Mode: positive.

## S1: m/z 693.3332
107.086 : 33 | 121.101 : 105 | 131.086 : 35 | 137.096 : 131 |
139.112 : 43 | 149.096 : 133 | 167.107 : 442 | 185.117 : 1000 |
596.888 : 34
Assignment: Composition C32H53O16+; not identified further. (p = 0.99). Retention 219 s.
Fragment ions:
m/z 185.117 C10H17O3+
m/z 167.107 C10H15O2+
m/z 149.096 C10H13O+
m/z 139.112 C9H15O+
m/z 137.096 C9H13O+
m/z 121.101 C9H13+

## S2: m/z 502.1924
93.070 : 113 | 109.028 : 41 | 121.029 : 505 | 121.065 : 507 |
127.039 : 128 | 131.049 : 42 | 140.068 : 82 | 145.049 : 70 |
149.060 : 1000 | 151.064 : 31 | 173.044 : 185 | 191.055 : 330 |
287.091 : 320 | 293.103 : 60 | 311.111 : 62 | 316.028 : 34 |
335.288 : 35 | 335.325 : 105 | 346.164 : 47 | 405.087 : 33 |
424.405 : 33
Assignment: Likely formula C22H28O12 ([M+NH4]+, ion C22H32NO12+). (p = 0.98). Retention 219 s.
Fragment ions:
m/z 346.164 C19H24NO5+
m/z 311.111 C15H19O7+
m/z 293.103 C15H17O6+
m/z 191.055 C7H11O6+
m/z 173.044 C7H9O5+
m/z 149.060 C9H9O2+
m/z 145.049 C6H9O4+
m/z 131.049 C9H7O+
m/z 127.039 C6H7O3+
m/z 121.065 C8H9O+
m/z 121.029 C7H5O2+
m/z 109.028 C6H5O2+
m/z 93.070 C7H9+
Chance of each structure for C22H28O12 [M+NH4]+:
O=C(OC1CC(O)(CO)C2C(OC3OC(CO)C(O)C(O)C3O)OC=CC12)c1ccc(O)cc1, p=0.06
3,4-Dihydrocatalposide, O=C(OC1C2CCOC(OC3OC(CO)C(O)C(O)C3O)C2C2(CO)OC12)c1ccc(O)cc1, p=0.04
not listed, p=0.90

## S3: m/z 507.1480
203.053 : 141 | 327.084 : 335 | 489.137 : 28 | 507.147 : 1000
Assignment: Likely formula C22H28O12 ([M+Na]+, ion C22H28NaO12+). (p = 0.99). Retention 220 s.
Fragment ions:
m/z 507.147 precursor
m/z 489.137 C22H26NaO11+
m/z 327.084 C16H16NaO6+
m/z 203.053 C6H12NaO6+
Chance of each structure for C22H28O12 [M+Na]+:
O=C(OC1CC(O)(CO)C2C(OC3OC(CO)C(O)C(O)C3O)OC=CC12)c1ccc(O)cc1, p=0.08
3,4-Dihydrocatalposide, O=C(OC1C2CCOC(OC3OC(CO)C(O)C(O)C3O)C2C2(CO)OC12)c1ccc(O)cc1, p=0.04
not listed, p=0.88

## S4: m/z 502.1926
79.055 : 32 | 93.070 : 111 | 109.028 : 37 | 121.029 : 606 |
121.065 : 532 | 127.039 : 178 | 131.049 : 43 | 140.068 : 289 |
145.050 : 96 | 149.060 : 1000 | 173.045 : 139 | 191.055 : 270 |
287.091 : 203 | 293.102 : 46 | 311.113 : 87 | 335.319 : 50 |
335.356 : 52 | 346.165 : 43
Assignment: Likely formula C22H28O12 ([M+NH4]+, ion C22H32NO12+). (p = 0.98). Retention 220 s.
Fragment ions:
m/z 346.165 C19H24NO5+
m/z 311.113 C15H19O7+
m/z 293.102 C15H17O6+
m/z 191.055 C7H11O6+
m/z 173.045 C7H9O5+
m/z 149.060 C9H9O2+
m/z 145.050 C6H9O4+
m/z 131.049 C9H7O+
m/z 127.039 C6H7O3+
m/z 121.065 C8H9O+
m/z 121.029 C7H5O2+
m/z 93.070 C7H9+
Chance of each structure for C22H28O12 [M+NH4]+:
O=C(OC1CC(O)(CO)C2C(OC3OC(CO)C(O)C(O)C3O)OC=CC12)c1ccc(O)cc1, p=0.06
3,4-Dihydrocatalposide, O=C(OC1C2CCOC(OC3OC(CO)C(O)C(O)C3O)C2C2(CO)OC12)c1ccc(O)cc1, p=0.04
not listed, p=0.90

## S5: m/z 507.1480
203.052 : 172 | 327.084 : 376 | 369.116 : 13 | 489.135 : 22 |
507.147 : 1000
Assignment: Likely formula C22H28O12 ([M+Na]+, ion C22H28NaO12+). (p = 0.99). Retention 221 s.
Fragment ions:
m/z 507.147 precursor
m/z 489.135 C22H26NaO11+
m/z 327.084 C16H16NaO6+
m/z 203.052 C6H12NaO6+
Chance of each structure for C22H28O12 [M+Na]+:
O=C(OC1CC(O)(CO)C2C(OC3OC(CO)C(O)C(O)C3O)OC=CC12)c1ccc(O)cc1, p=0.08
3,4-Dihydrocatalposide, O=C(OC1C2CCOC(OC3OC(CO)C(O)C(O)C3O)C2C2(CO)OC12)c1ccc(O)cc1, p=0.04
not listed, p=0.88

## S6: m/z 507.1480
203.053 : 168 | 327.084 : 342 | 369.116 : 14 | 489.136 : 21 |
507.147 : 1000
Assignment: Likely formula C22H28O12 ([M+Na]+, ion C22H28NaO12+). (p = 0.99). Retention 221 s.
Fragment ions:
m/z 507.147 precursor
m/z 489.136 C22H26NaO11+
m/z 369.116 C15H22NaO9+
m/z 327.084 C16H16NaO6+
m/z 203.053 C6H12NaO6+
Chance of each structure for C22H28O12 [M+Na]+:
O=C(OC1CC(O)(CO)C2C(OC3OC(CO)C(O)C(O)C3O)OC=CC12)c1ccc(O)cc1, p=0.08
3,4-Dihydrocatalposide, O=C(OC1C2CCOC(OC3OC(CO)C(O)C(O)C3O)C2C2(CO)OC12)c1ccc(O)cc1, p=0.04
not listed, p=0.88

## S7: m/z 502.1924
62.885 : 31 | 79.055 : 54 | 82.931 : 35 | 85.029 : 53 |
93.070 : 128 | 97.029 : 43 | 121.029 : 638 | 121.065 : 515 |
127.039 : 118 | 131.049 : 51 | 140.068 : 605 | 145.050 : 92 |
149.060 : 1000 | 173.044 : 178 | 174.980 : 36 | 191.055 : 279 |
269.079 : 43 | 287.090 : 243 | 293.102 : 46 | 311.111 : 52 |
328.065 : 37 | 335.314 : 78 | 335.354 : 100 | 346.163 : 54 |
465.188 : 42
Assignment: Likely formula C22H28O12 ([M+NH4]+, ion C22H32NO12+). (p = 0.96). Retention 222 s.
Fragment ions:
m/z 346.163 C19H24NO5+
m/z 293.102 C15H17O6+
m/z 191.055 C7H11O6+
m/z 173.044 C7H9O5+
m/z 149.060 C9H9O2+
m/z 145.050 C6H9O4+
m/z 131.049 C9H7O+
m/z 127.039 C6H7O3+
m/z 121.065 C8H9O+
m/z 121.029 C7H5O2+
m/z 97.029 C5H5O2+
m/z 93.070 C7H9+
m/z 85.029 C4H5O2+
m/z 79.055 C6H7+
Chance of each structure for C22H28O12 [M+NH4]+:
O=C(OC1CC(O)(CO)C2C(OC3OC(CO)C(O)C(O)C3O)OC=CC12)c1ccc(O)cc1, p=0.06
3,4-Dihydrocatalposide, O=C(OC1C2CCOC(OC3OC(CO)C(O)C(O)C3O)C2C2(CO)OC12)c1ccc(O)cc1, p=0.04
not listed, p=0.90

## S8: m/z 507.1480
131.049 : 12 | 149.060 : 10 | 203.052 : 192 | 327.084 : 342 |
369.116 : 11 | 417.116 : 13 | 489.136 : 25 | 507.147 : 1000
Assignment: Likely formula C22H28O12 ([M+Na]+, ion C22H28NaO12+). (p = 0.99). Retention 222 s.
Fragment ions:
m/z 507.147 precursor
m/z 489.136 C22H26NaO11+
m/z 327.084 C16H16NaO6+
m/z 203.052 C6H12NaO6+
Chance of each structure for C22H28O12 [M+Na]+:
O=C(OC1CC(O)(CO)C2C(OC3OC(CO)C(O)C(O)C3O)OC=CC12)c1ccc(O)cc1, p=0.08
3,4-Dihydrocatalposide, O=C(OC1C2CCOC(OC3OC(CO)C(O)C(O)C3O)C2C2(CO)OC12)c1ccc(O)cc1, p=0.04
not listed, p=0.88

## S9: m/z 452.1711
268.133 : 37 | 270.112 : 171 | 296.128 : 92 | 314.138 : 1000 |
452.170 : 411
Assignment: Ion C25H26NO7+; neutral C25H25NO7, RDBE 14; structure open. Retention 223 s.
Fragment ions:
m/z 452.170 precursor
m/z 314.138 C18H20NO4+
m/z 296.128 C18H18NO3+
m/z 270.112 C16H16NO3+

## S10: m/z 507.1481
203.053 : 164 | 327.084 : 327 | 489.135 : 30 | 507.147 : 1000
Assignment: Likely formula C22H28O12 ([M+Na]+, ion C22H28NaO12+). (p = 0.99). Retention 223 s.
Fragment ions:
m/z 507.147 precursor
m/z 327.084 C16H16NaO6+
m/z 203.053 C6H12NaO6+
Chance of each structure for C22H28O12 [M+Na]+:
O=C(OC1CC(O)(CO)C2C(OC3OC(CO)C(O)C(O)C3O)OC=CC12)c1ccc(O)cc1, p=0.08
3,4-Dihydrocatalposide, O=C(OC1C2CCOC(OC3OC(CO)C(O)C(O)C3O)C2C2(CO)OC12)c1ccc(O)cc1, p=0.04
not listed, p=0.88

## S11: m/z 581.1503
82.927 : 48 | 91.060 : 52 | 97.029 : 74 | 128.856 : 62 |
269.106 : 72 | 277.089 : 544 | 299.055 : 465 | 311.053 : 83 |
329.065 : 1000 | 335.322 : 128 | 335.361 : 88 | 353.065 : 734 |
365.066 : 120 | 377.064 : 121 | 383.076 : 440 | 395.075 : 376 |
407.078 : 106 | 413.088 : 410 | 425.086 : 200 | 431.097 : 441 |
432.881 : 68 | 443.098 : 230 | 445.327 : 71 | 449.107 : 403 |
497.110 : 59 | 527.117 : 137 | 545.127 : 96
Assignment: Composition C26H29O15+; not identified further. (p = 1.00). Retention 224 s.
Fragment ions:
m/z 545.127 C26H25O13+
m/z 527.117 C26H23O12+
m/z 497.110 C25H21O11+
m/z 449.107 C21H21O11+
m/z 443.098 C22H19O10+
m/z 431.097 C21H19O10+
m/z 413.088 C21H17O9+
m/z 383.076 C20H15O8+
m/z 353.065 C19H13O7+
m/z 329.065 C17H13O7+
m/z 299.055 C16H11O6+
m/z 97.029 C5H5O2+

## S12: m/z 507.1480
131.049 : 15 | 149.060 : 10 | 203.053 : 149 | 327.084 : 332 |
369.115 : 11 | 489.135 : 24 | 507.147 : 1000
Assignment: Likely formula C22H28O12 ([M+Na]+, ion C22H28NaO12+). (p = 0.99). Retention 224 s.
Fragment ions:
m/z 507.147 precursor
m/z 489.135 C22H26NaO11+
m/z 327.084 C16H16NaO6+
m/z 203.053 C6H12NaO6+
m/z 131.049 C9H7O+
Chance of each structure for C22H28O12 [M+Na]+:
O=C(OC1CC(O)(CO)C2C(OC3OC(CO)C(O)C(O)C3O)OC=CC12)c1ccc(O)cc1, p=0.08
3,4-Dihydrocatalposide, O=C(OC1C2CCOC(OC3OC(CO)C(O)C(O)C3O)C2C2(CO)OC12)c1ccc(O)cc1, p=0.04
not listed, p=0.88

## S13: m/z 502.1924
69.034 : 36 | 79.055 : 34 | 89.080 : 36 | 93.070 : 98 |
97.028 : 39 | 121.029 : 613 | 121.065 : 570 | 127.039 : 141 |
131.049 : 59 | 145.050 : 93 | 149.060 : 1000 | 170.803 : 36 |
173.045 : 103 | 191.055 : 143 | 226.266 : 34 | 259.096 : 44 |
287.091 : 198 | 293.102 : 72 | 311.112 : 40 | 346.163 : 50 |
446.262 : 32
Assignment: Likely formula C22H28O12 ([M+NH4]+, ion C22H32NO12+). (p = 0.99). Retention 224 s.
Fragment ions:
m/z 346.163 C19H24NO5+
m/z 311.112 C15H19O7+
m/z 293.102 C15H17O6+
m/z 259.096 C15H15O4+
m/z 191.055 C7H11O6+
m/z 173.045 C7H9O5+
m/z 149.060 C9H9O2+
m/z 145.050 C6H9O4+
m/z 131.049 C9H7O+
m/z 127.039 C6H7O3+
m/z 121.065 C8H9O+
m/z 121.029 C7H5O2+
m/z 93.070 C7H9+
Chance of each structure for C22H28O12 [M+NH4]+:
O=C(OC1CC(O)(CO)C2C(OC3OC(CO)C(O)C(O)C3O)OC=CC12)c1ccc(O)cc1, p=0.07
3,4-Dihydrocatalposide, O=C(OC1C2CCOC(OC3OC(CO)C(O)C(O)C3O)C2C2(CO)OC12)c1ccc(O)cc1, p=0.04
not listed, p=0.89

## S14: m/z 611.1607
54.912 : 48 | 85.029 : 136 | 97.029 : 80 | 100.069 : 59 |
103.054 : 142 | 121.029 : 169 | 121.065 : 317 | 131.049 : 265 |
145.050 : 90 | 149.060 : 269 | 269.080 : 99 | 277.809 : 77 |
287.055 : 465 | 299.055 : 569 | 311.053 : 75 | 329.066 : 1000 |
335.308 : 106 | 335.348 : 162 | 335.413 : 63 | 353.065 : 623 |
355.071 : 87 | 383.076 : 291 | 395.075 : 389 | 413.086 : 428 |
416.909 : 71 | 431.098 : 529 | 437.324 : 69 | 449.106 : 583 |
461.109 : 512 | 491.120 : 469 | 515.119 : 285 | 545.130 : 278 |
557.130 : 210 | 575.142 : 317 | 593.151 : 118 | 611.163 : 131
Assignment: Composition C27H31O16+; not identified further. (p = 1.00). Retention 224 s.
Fragment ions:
m/z 611.163 precursor
m/z 593.151 C27H29O15+
m/z 575.142 C27H27O14+
m/z 557.130 C27H25O13+
m/z 545.130 C26H25O13+
m/z 515.119 C25H23O12+
m/z 491.120 C23H23O12+
m/z 461.109 C22H21O11+
m/z 449.106 C21H21O11+
m/z 431.098 C21H19O10+
m/z 413.086 C21H17O9+
m/z 383.076 C20H15O8+
m/z 353.065 C19H13O7+
m/z 329.066 C17H13O7+
m/z 299.055 C16H11O6+
m/z 287.055 C15H11O6+
m/z 269.080 C16H13O4+
m/z 149.060 C9H9O2+
m/z 145.050 C6H9O4+
m/z 131.049 C9H7O+
m/z 121.065 C8H9O+
m/z 121.029 C7H5O2+
m/z 103.054 C8H7+
m/z 97.029 C5H5O2+
m/z 85.029 C4H5O2+

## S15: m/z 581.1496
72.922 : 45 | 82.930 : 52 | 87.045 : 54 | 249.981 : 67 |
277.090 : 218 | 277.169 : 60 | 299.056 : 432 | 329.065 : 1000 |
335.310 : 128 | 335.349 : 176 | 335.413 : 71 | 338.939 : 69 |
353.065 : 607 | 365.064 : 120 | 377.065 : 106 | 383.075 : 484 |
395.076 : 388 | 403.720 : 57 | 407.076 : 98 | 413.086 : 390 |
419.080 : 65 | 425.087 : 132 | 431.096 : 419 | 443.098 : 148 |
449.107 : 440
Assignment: Composition C26H29O15+; not identified further. Likely class: Flavonoids. (p = 1.00). Retention 225 s.
Fragment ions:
m/z 449.107 C21H21O11+
m/z 443.098 C22H19O10+
m/z 431.096 C21H19O10+
m/z 413.086 C21H17O9+
m/z 383.075 C20H15O8+
m/z 353.065 C19H13O7+
m/z 329.065 C17H13O7+
m/z 299.056 C16H11O6+
m/z 87.045 C4H7O2+

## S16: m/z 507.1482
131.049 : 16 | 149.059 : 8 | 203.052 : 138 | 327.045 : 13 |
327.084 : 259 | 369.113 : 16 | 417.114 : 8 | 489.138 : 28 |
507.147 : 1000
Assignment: Likely formula C22H28O12 ([M+Na]+, ion C22H28NaO12+). (p = 0.99). Retention 225 s.
Fragment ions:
m/z 507.147 precursor
m/z 489.138 C22H26NaO11+
m/z 327.084 C16H16NaO6+
m/z 203.052 C6H12NaO6+
m/z 131.049 C9H7O+
Chance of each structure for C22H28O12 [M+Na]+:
O=C(OC1CC(O)(CO)C2C(OC3OC(CO)C(O)C(O)C3O)OC=CC12)c1ccc(O)cc1, p=0.08
3,4-Dihydrocatalposide, O=C(OC1C2CCOC(OC3OC(CO)C(O)C(O)C3O)C2C2(CO)OC12)c1ccc(O)cc1, p=0.04
not listed, p=0.88

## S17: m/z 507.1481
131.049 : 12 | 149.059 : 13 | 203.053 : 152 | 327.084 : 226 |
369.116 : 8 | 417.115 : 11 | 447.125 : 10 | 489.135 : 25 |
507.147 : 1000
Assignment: Likely formula C22H28O12 ([M+Na]+, ion C22H28NaO12+). (p = 0.99). Retention 226 s.
Fragment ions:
m/z 507.147 precursor
m/z 489.135 C22H26NaO11+
m/z 447.125 C20H24NaO10+
m/z 417.115 C19H22NaO9+
m/z 327.084 C16H16NaO6+
m/z 203.053 C6H12NaO6+
m/z 149.059 C9H9O2+
m/z 131.049 C9H7O+
Chance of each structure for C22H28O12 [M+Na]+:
O=C(OC1CC(O)(CO)C2C(OC3OC(CO)C(O)C(O)C3O)OC=CC12)c1ccc(O)cc1, p=0.08
3,4-Dihydrocatalposide, O=C(OC1C2CCOC(OC3OC(CO)C(O)C(O)C3O)C2C2(CO)OC12)c1ccc(O)cc1, p=0.04
not listed, p=0.88

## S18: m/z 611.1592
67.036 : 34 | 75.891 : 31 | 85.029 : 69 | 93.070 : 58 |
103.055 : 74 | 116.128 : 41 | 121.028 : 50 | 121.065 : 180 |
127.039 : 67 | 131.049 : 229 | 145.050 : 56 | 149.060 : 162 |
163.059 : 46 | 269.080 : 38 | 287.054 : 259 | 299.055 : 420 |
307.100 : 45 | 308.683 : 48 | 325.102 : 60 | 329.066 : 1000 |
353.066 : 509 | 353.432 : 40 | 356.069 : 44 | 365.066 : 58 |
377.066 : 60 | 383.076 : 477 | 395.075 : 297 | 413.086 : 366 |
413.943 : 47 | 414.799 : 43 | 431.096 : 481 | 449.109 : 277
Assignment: Composition C27H31O16+; not identified further. Likely class: Flavonoids. (p = 1.00). Retention 226 s.
Fragment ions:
m/z 449.109 C21H21O11+
m/z 431.096 C21H19O10+
m/z 413.086 C21H17O9+
m/z 383.076 C20H15O8+
m/z 353.066 C19H13O7+
m/z 329.066 C17H13O7+
m/z 299.055 C16H11O6+
m/z 287.054 C15H11O6+
m/z 163.059 C6H11O5+
m/z 149.060 C9H9O2+
m/z 145.050 C6H9O4+
m/z 131.049 C9H7O+
m/z 127.039 C6H7O3+
m/z 121.065 C8H9O+
m/z 121.028 C7H5O2+
m/z 103.055 C8H7+
m/z 93.070 C7H9+
m/z 85.029 C4H5O2+

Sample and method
Organism: Vitex agnus-castus
Mass spectrometer: Orbitrap Fusion
Run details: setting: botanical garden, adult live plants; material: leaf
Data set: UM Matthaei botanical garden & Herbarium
Tags: Plant peptides
